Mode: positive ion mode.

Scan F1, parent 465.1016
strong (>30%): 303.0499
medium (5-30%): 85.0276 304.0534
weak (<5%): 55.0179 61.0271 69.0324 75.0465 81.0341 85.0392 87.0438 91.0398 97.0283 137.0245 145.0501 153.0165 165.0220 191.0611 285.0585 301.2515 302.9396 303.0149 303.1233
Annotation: Formula C21H20O12, ion [M+H]+. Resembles Hyperoside (O=c1c(OC2OC(CO)C(O)C(O)C2O)c(-c2ccc(O)c(O)c2)oc2cc(O)cc(O)c12) but not peak for peak; possibly an isomer. Ambiguous: Isoquercitroside (O=c1c(OC2OC(C(O)CO)C(O)C2O)c(-c2ccc(O)c(O)c2)oc2cc(O)cc(O)c12) fits too. Belongs to Phenylpropanoids and polyketides > Flavonoids. Observed at 425 s.
Annotated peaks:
  81.0341: C5H5O+
  85.0276: C4H5O2+
  97.0283: C5H5O2+
  303.0499: C15H11O7+ (loss of C6H10O5)

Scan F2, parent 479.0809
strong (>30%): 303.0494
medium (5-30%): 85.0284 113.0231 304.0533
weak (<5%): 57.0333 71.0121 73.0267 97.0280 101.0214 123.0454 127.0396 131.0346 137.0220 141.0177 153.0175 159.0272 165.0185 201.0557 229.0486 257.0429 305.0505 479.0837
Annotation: Putatively Quercetin-3-O-glucuronide (C21H18O13, [M+H]+): O=C(O)C1OC(Oc2c(-c3ccc(O)c(O)c3)oc3cc(O)cc(O)c3c2=O)C(O)C(O)C1O A positional isomer or stereoisomer could give the same spectrum. (Flavonoids). Observed at 428 s.
Annotated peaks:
  57.0333: C3H5O+
  71.0121: C3H3O2+
  85.0284: C4H5O2+
  113.0231: C5H5O3+
  137.0220: C7H5O3+
  141.0177: C6H5O4+
  153.0175: C7H5O4+
  165.0185: C8H5O4+
  229.0486: C13H9O4+
  257.0429: C14H9O5+
  303.0494: C15H11O7+ (loss of C6H8O6)
  479.0837: precursor

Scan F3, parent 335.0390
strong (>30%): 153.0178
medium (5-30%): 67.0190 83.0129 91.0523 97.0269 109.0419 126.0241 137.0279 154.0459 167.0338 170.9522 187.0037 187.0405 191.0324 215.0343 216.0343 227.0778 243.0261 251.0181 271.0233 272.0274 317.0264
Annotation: Likely formula C15H10O9 ([M+H]+, ion C15H11O9+). Estimated probability 0.93. Observed at 433 s.
Annotated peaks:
  83.0129: C4H3O2+
  153.0178: C7H5O4+ (loss of C8H6O5)
  167.0338: C8H7O4+ (loss of C7H4O5)
  191.0324: C10H7O4+ (loss of C5H4O5)
  215.0343: C12H7O4+ (loss of C3H4O5)
  251.0181: C11H7O7+ (loss of C4H4O2)
  317.0264: C15H9O8+ (loss of H2O)

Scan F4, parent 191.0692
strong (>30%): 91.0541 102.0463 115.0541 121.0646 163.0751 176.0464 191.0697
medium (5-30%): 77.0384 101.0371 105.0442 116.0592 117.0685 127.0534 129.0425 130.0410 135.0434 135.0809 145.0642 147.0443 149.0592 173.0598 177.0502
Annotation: The ion is C11H11O3+. Estimated probability 1.00. Observed at 438 s.
Annotated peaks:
  77.0384: C6H5+ (loss of C5H6O3)
  91.0541: C7H7+ (loss of C4H4O3)
  102.0463: C8H6+•
  115.0541: C9H7+ (loss of C2H4O3)
  117.0685: C9H9+ (loss of C2H2O3)
  121.0646: C8H9O+ (loss of C3H2O2)
  127.0534: C10H7+ (loss of CH2O2 + H2O)
  130.0410: C9H6O+•
  135.0434: C8H7O2+ (loss of C3H4O)
  135.0809: C9H11O+ (loss of C2O2)
  145.0642: C10H9O+ (loss of CH2O2)
  147.0443: C9H7O2+ (loss of C2H4O)
  149.0592: C9H9O2+ (loss of C2H2O)
  163.0751: C10H11O2+ (loss of CO)
  173.0598: C11H9O2+ (loss of H2O)
  176.0464: C10H8O3+•
  191.0697: precursor

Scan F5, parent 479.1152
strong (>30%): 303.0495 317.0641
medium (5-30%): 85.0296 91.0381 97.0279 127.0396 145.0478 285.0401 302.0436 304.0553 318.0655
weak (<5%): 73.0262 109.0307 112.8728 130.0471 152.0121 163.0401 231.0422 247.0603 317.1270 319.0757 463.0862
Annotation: [M+H]+ of C22H22O12. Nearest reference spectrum Isorhamnetin-3-O-glucoside, COc1cc(-c2oc3cc(O)cc(O)c3c(=O)c2OC2OC(CO)C(O)C(O)C2O)ccc1O; the fit is partial, so an isomer is as likely. Compound class: Flavonoids. Observed at 477 s.
Annotated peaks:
  91.0381: C3H7O3+
  97.0279: C5H5O2+
  127.0396: C6H7O3+
  285.0401: C15H9O6+ (loss of C7H14O6)
  303.0495: C15H11O7+ (loss of C7H12O5)
  317.0641: C16H13O7+ (loss of C6H10O5)

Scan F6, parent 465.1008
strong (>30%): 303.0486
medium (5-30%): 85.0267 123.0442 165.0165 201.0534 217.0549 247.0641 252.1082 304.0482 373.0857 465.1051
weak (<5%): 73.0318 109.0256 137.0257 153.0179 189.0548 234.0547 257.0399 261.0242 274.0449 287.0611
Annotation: The ion is C21H21O12+. Class: Flavonoids. Estimated probability 1.00. Observed at 478 s.
Annotated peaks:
  123.0442: C7H7O2+
  153.0179: C7H5O4+
  189.0548: C11H9O3+
  201.0534: C12H9O3+
  217.0549: C5H13O9+
  303.0486: C15H11O7+ (loss of C6H10O5)
  465.1051: precursor

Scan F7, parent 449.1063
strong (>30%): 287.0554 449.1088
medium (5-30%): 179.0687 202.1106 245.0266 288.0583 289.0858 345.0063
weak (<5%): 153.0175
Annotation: The ion is C21H21O11+. Class: Flavonoids. Estimated probability 1.00. Observed at 501 s.
Annotated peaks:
  153.0175: C7H5O4+
  179.0687: C10H11O3+
  287.0554: C15H11O6+ (loss of C6H10O5)
  289.0858: C19H13O3+ (loss of C2H8O8)
  449.1088: precursor

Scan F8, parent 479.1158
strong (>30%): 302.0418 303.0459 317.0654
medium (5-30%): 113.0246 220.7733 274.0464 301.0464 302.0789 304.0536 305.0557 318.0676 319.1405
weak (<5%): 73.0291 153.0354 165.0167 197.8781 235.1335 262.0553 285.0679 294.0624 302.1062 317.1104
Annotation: The ion is C22H23O12+. Class: Flavonoids. Estimated probability 1.00. Observed at 506 s.
Annotated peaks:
  73.0291: C3H5O2+
  235.1335: C14H19O3+
  302.0418: C15H10O7+•
  317.0654: C16H13O7+ (loss of C6H10O5)

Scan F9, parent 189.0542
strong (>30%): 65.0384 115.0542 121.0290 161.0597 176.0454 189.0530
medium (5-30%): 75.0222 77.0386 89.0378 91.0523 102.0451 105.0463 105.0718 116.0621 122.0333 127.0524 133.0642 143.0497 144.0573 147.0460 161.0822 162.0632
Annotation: The ion is C11H9O3+. Estimated probability 1.00. Observed at 547 s.
Annotated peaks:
  65.0384: C5H5+ (loss of C6H4O3)
  77.0386: C6H5+ (loss of C5H4O3)
  89.0378: C7H5+ (loss of C4H4O3)
  102.0451: C8H6+•
  115.0542: C9H7+ (loss of C2H2O3)
  116.0621: C9H8+•
  121.0290: C7H5O2+ (loss of C4H4O)
  133.0642: C9H9O+ (loss of C2O2)
  143.0497: C10H7O+ (loss of CH2O2)
  161.0597: C10H9O2+ (loss of CO)
  176.0454: C10H8O3+•
  189.0530: precursor

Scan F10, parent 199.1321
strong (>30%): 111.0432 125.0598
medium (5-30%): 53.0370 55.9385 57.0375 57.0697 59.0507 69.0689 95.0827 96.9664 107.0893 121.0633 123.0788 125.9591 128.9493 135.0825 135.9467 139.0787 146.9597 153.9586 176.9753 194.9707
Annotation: The ion is C11H19O3+. Estimated probability 0.96. Observed at 781 s.
Annotated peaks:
  57.0697: C4H9+ (loss of C7H10O3)
  69.0689: C5H9+ (loss of C6H10O3)
  111.0432: C6H7O2+ (loss of C5H12O)
  125.0598: C7H9O2+ (loss of C4H10O)

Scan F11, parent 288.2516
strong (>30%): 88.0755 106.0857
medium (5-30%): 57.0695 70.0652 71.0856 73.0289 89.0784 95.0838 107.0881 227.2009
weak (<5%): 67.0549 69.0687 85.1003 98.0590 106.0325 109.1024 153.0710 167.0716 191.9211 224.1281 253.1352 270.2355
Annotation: Level 3: C16H33NO3 | [M+H]+ | Lauryl diethanolamide or isomer | C(CCCCCCCCC)CC(=O)N(CCO)CCO Branching and double-bond position are not determined by this spectrum. Compound class: Fatty Acyls. Observed at 976 s.
Annotated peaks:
  57.0695: C4H9+
  67.0549: C5H7+
  70.0652: C4H8N+
  71.0856: C5H11+
  85.1003: C6H13+
  88.0755: C4H10NO+
  106.0857: C4H12NO2+ (loss of C12H22O)
  227.2009: C14H27O2+ (loss of C2H7NO)

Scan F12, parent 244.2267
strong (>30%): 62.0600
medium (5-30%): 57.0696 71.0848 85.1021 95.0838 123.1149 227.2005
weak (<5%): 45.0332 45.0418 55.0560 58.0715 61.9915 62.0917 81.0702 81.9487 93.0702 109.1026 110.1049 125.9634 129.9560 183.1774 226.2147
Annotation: NAE 12:0, C14H29NO2, [M+H]+; N-acylethanolamine by its class-specific fragments. Observed at 1000 s.
Annotated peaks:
  57.0696: C4H9+ (loss of C10H21NO2)
  62.0600: C2H8NO+ (loss of C12H22O)
  71.0848: C5H11+ (loss of C9H19NO2)
  227.2005: C14H27O2+ (loss of NH3)

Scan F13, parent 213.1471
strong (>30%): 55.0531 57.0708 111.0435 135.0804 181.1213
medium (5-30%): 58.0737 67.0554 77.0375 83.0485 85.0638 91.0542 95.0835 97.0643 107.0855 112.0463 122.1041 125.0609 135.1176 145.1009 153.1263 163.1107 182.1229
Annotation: Likely formula C12H20O3 ([M+H]+, ion C12H21O3+). Estimated probability 0.92. Observed at 1004 s.
Annotated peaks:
  55.0531: C4H7+ (loss of C8H14O3)
  57.0708: C4H9+ (loss of C8H12O3)
  77.0375: C6H5+ (loss of C6H16O3)
  83.0485: C5H7O+ (loss of C7H14O2)
  85.0638: C5H9O+ (loss of C7H12O2)
  91.0542: C7H7+ (loss of C5H14O3)
  97.0643: C6H9O+ (loss of C6H12O2)
  107.0855: C8H11+ (loss of C4H10O3)
  111.0435: C6H7O2+ (loss of C6H14O)
  135.0804: C9H11O+ (loss of C3H10O2)
  145.1009: C11H13+ (loss of CH8O3)
  153.1263: C10H17O+ (loss of C2H4O2)
  163.1107: C11H15O+ (loss of CH6O2)
  181.1213: C11H17O2+ (loss of CH4O)

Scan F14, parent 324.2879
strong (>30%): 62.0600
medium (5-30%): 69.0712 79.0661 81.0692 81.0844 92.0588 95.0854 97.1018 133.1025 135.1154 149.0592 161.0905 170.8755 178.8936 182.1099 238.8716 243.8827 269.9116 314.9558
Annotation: NAE 18:2, C20H37NO2, [M+H]+; N-acylethanolamine by its class-specific fragments. Observed at 1284 s.
Annotated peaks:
  62.0600: C2H8NO+
  81.0692: C6H9+
  95.0854: C7H11+
  97.1018: C7H13+
  135.1154: C10H15+ (loss of C10H23NO2)

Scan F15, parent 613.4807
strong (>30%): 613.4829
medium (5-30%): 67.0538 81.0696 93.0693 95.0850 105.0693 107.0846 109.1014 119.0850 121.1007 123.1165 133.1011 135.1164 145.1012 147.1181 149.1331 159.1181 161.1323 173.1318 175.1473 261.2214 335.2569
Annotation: Likely formula C39H64O5 ([M+H]+, ion C39H65O5+). Class: Glycerolipids. Estimated probability 0.96. Observed at 1385 s.
Annotated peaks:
  67.0538: C5H7+
  81.0696: C6H9+
  93.0693: C7H9+
  95.0850: C7H11+
  105.0693: C8H9+
  107.0846: C8H11+
  109.1014: C8H13+
  119.0850: C9H11+
  121.1007: C9H13+
  123.1165: C9H15+
  133.1011: C10H13+
  135.1164: C10H15+
  145.1012: C11H13+
  149.1331: C11H17+
  161.1323: C12H17+
  173.1318: C13H17+
  175.1473: C13H19+
  261.2214: C18H29O+
  335.2569: C21H35O3+
  613.4829: precursor

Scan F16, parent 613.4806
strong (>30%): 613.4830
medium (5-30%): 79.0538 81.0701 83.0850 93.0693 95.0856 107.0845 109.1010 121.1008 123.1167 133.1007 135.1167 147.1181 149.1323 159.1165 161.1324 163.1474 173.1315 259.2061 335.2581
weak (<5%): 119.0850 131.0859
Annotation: Likely formula C39H64O5 ([M+H]+, ion C39H65O5+). Class: Glycerolipids. Estimated probability 0.96. Observed at 1409 s.
Annotated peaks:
  79.0538: C6H7+
  81.0701: C6H9+
  83.0850: C6H11+
  93.0693: C7H9+
  95.0856: C7H11+
  107.0845: C8H11+
  109.1010: C8H13+
  119.0850: C9H11+
  121.1008: C9H13+
  123.1167: C9H15+
  131.0859: C10H11+
  133.1007: C10H13+
  135.1167: C10H15+
  149.1323: C11H17+
  159.1165: C12H15+
  161.1324: C12H17+
  163.1474: C12H19+
  173.1315: C13H17+
  259.2061: C18H27O+
  335.2581: C21H35O3+
  613.4830: precursor

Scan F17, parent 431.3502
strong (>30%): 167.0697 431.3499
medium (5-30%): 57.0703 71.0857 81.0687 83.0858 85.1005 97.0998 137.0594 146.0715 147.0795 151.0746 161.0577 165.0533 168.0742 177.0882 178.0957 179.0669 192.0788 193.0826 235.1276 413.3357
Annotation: Tentative composition C28H47O3+. Estimated probability 0.78. Observed at 1417 s.
Annotated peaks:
  57.0703: C4H9+
  71.0857: C5H11+
  81.0687: C6H9+
  83.0858: C6H11+
  85.1005: C6H13+
  137.0594: C8H9O2+
  147.0795: C10H11O+
  151.0746: C9H11O2+
  165.0533: C9H9O3+
  167.0697: C9H11O3+
  431.3499: precursor

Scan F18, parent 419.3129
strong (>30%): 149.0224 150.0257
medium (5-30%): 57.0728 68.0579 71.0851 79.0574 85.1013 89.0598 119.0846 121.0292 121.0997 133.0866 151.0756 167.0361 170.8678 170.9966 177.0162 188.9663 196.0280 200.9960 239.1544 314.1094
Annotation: The ion is C26H43O4+. Class: Benzene and substituted derivatives. Estimated probability 0.97. Observed at 1426 s.
Annotated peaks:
  71.0851: C5H11+
  85.1013: C6H13+
  119.0846: C9H11+
  121.0997: C9H13+
  149.0224: C8H5O3+
  151.0756: C9H11O2+
Chance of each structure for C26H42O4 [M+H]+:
  Diisononyl phthalate, CC(C)CCCCCCOC(=O)c1ccccc1C(=O)OCCCCCCC(C)C 22%
  Octyl decyl phthalate, CCCCCCCCCCOC(=O)c1ccccc1C(=O)OCCCCCCCC 5%
  not listed 73%

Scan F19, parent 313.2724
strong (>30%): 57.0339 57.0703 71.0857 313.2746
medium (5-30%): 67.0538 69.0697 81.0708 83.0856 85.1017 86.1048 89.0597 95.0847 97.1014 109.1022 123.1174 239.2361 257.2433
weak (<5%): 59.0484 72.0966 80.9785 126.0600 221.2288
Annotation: The ion is C19H37O3+. Class: Glycerolipids. Estimated probability 1.00. Observed at 1445 s.
Annotated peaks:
  57.0339: C3H5O+
  57.0703: C4H9+
  67.0538: C5H7+
  69.0697: C5H9+
  71.0857: C5H11+
  83.0856: C6H11+
  85.1017: C6H13+
  95.0847: C7H11+
  97.1014: C7H13+
  123.1174: C9H15+ (loss of C10H22O3)
  239.2361: C16H31O+ (loss of C3H6O2)
  313.2746: precursor

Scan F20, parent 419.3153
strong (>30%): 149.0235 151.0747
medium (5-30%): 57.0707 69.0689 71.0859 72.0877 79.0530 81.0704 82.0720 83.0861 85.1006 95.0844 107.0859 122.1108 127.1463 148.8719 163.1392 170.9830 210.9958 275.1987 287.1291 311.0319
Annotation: The ion is C26H43O4+. Class: Benzene and substituted derivatives. Estimated probability 0.99. Observed at 1485 s.
Annotated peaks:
  57.0707: C4H9+
  69.0689: C5H9+
  71.0859: C5H11+
  79.0530: C6H7+
  81.0704: C6H9+
  83.0861: C6H11+
  85.1006: C6H13+
  95.0844: C7H11+
  107.0859: C8H11+
  149.0235: C8H5O3+
  151.0747: C9H11O2+
  275.1987: C18H27O2+ (loss of C8H16O2)

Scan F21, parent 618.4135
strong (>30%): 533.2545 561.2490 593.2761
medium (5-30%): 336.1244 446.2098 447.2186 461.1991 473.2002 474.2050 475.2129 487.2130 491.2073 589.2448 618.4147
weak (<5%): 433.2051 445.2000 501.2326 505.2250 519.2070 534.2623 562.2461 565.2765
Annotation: No annotation. Observed at 1525 s.

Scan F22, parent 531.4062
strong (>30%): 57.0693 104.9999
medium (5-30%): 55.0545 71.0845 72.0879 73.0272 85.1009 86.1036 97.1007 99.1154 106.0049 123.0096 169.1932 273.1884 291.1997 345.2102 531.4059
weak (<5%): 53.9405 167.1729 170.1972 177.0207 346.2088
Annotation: C30H58O5S, [M+H]+: CCCCCCCCCCCCOC(=O)CCSCCC(=O)OCCCCCCC(O)CCCCC or an isomer (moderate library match). The spectrum does not place double bonds or branches. Compound class: Organic acids and derivatives > Carboxylic acids and derivatives. Observed at 1526 s.
Annotated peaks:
  71.0845: C5H11+
  73.0272: C3H5O2+
  85.1009: C6H13+
  97.1007: C7H13+
  104.9999: C3H5O2S+
  123.0096: C3H7O3S+
  177.0207: C6H9O4S+
  273.1884: C15H29O2S+
  291.1997: C15H31O3S+
  345.2102: C18H33O4S+ (loss of C12H26O)
  531.4059: precursor

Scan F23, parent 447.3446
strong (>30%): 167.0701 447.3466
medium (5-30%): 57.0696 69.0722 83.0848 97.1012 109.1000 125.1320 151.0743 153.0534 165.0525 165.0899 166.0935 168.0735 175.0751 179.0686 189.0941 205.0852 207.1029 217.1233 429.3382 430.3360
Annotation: The ion is C28H47O4+. Estimated probability 0.91. Observed at 1531 s.
Annotated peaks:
  57.0696: C4H9+
  83.0848: C6H11+
  97.1012: C7H13+
  109.1000: C8H13+
  125.1320: C9H17+
  151.0743: C9H11O2+
  153.0534: C8H9O3+
  165.0899: C10H13O2+
  167.0701: C9H11O3+
  175.0751: C11H11O2+
  179.0686: C10H11O3+
  205.0852: C12H13O3+
  447.3466: precursor

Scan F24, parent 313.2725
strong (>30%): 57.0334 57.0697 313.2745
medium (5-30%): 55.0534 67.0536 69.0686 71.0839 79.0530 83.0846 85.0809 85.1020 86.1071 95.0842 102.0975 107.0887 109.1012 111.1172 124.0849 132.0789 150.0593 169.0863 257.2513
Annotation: The ion is C19H37O3+. Class: Glycerolipids. Estimated probability 1.00. Observed at 1570 s.
Annotated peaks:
  55.0534: C4H7+
  57.0334: C3H5O+
  57.0697: C4H9+
  67.0536: C5H7+
  69.0686: C5H9+
  79.0530: C6H7+
  83.0846: C6H11+
  85.1020: C6H13+
  95.0842: C7H11+
  109.1012: C8H13+
  111.1172: C8H15+
  313.2745: precursor

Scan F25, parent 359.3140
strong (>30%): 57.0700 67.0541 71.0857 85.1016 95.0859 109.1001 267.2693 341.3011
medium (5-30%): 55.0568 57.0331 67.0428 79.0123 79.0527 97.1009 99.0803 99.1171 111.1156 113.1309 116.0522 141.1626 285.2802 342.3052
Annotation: Level 3: C21H42O4 | [M+H]+ | MG 18:0 or isomer. (monoacylglycerol). Observed at 1576 s.
Annotated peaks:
  57.0331: C3H5O+
  57.0700: C4H9+
  67.0541: C5H7+
  71.0857: C5H11+
  85.1016: C6H13+
  95.0859: C7H11+
  97.1009: C7H13+
  99.0803: C6H11O+
  99.1171: C7H15+
  109.1001: C8H13+
  111.1156: C8H15+

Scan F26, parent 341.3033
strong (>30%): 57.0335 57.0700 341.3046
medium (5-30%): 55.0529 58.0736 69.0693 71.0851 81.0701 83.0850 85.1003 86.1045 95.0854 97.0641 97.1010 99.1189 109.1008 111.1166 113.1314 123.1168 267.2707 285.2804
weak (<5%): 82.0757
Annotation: The ion is C21H41O3+. Class: Glycerolipids. Estimated probability 1.00. Observed at 1578 s.
Annotated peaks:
  57.0335: C3H5O+
  57.0700: C4H9+
  69.0693: C5H9+
  71.0851: C5H11+
  81.0701: C6H9+
  83.0850: C6H11+
  85.1003: C6H13+
  95.0854: C7H11+
  97.0641: C6H9O+
  97.1010: C7H13+
  109.1008: C8H13+
  111.1166: C8H15+
  113.1314: C8H17+
  123.1168: C9H15+
  341.3046: precursor

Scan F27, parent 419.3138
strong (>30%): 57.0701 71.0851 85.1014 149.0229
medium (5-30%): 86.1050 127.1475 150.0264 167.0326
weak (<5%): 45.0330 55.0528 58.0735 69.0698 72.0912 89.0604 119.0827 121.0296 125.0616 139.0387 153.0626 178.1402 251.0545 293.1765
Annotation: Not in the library, but it fragments like a known compound (CC(CC(=O)OCC=CCO)C1CCC2C3CCC4CC(O)CCC4(C)C3CCC12C) offset by -14.0157 = -CH2. So [M+H]+ of C26H42O4. The formula is firmer than the structure. Observed at 1594 s.
Annotated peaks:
  57.0701: C4H9+
  71.0851: C5H11+
  85.1014: C6H13+
  127.1475: C9H19+
  149.0229: C8H5O3+
  167.0326: C8H7O4+

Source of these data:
Sample origin: Nepenthes x ventrata
Mass spectrometer: Bruker Daltonics maXis series
Preparation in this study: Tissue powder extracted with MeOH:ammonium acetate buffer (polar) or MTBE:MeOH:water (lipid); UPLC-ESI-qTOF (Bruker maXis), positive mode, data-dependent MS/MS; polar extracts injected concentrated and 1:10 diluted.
Material: pitcher tissue
Extract: polar (methanol buffer)
Treatment: fed Drosophila melanogaster
Method: concentrated injection, positive mode
Time: 72 h
Study: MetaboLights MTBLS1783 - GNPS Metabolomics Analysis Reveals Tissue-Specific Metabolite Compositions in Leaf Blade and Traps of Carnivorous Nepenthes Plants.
